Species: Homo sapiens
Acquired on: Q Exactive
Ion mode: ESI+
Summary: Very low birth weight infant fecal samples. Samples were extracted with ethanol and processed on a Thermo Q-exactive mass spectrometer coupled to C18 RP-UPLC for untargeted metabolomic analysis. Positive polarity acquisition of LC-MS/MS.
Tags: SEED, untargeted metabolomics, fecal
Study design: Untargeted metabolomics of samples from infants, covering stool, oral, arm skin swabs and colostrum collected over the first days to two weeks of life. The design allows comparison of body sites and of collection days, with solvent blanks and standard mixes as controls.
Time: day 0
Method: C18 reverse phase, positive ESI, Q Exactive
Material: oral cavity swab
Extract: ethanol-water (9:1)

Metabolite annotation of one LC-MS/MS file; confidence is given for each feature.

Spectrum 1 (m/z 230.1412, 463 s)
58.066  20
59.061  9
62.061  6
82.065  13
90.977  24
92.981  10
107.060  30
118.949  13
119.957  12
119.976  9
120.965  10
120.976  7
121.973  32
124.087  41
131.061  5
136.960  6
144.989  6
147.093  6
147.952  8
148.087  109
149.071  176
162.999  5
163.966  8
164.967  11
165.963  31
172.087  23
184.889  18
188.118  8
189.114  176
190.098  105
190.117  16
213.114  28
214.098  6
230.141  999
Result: Ion formula C12H16N5+; adduct and structure open. Estimated probability 0.94.
Annotated peaks: 230.141 C12H16N5+ precursor | 213.114 C12H13N4+ (NH3 lost) | 189.114 C10H13N4+ (C2H3N lost) | 188.118 C11H14N3+ (CH2N2 lost) | 172.087 C10H10N3+ (C2H6N2 lost) | 148.087 C8H10N3+ (C4H6N2 lost) | 124.087 C6H10N3+ (C6H6N2 lost) | 107.060 C6H7N2+ (C6H9N3 lost) | 82.065 C5H8N+ (C7H8N4 lost) | 59.061 C2H7N2+ (C10H9N3 lost) | 58.066 C3H8N+ (C9H8N4 lost)

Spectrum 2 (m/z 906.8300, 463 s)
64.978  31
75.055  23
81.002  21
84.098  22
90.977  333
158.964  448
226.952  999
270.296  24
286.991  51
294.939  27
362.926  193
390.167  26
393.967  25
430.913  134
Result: No annotation.

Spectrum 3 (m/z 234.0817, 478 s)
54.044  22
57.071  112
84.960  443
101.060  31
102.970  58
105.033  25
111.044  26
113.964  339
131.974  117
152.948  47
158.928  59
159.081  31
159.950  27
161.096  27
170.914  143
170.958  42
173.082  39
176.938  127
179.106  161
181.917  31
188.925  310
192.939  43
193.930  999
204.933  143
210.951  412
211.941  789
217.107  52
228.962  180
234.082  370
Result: Not annotated.

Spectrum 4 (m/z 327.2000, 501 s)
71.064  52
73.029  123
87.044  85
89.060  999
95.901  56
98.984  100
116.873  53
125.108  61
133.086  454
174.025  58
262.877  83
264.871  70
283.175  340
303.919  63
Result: [M+H]+ of C14H30O8: heptaethylene glycol, OCCOCCOCCOCCOCCOCCOCCO, or an isomer much like it. Class: Organooxygen compounds. Estimated probability 0.94.
Annotated peaks: 283.175 C12H27O7+ (C2H4O lost) | 133.086 C6H13O3+ (C8H18O5 lost) | 89.060 C4H9O2+ | 87.044 C4H7O2+ | 73.029 C3H5O2+
Possible structures for C14H30O8 [M+H]+ (probability): heptaethylene glycol, OCCOCCOCCOCCOCCOCCOCCO (0.48) | none of these (0.52)

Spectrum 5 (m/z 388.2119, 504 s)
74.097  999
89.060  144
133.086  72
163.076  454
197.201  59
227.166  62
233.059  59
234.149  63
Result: Best ion formula, uncertain: C22H30NO5+. Estimated probability 0.64.
Annotated peaks: 234.149 C14H20NO2+ (C8H10O3 lost) | 163.076 C10H11O2+ | 74.097 C4H12N+
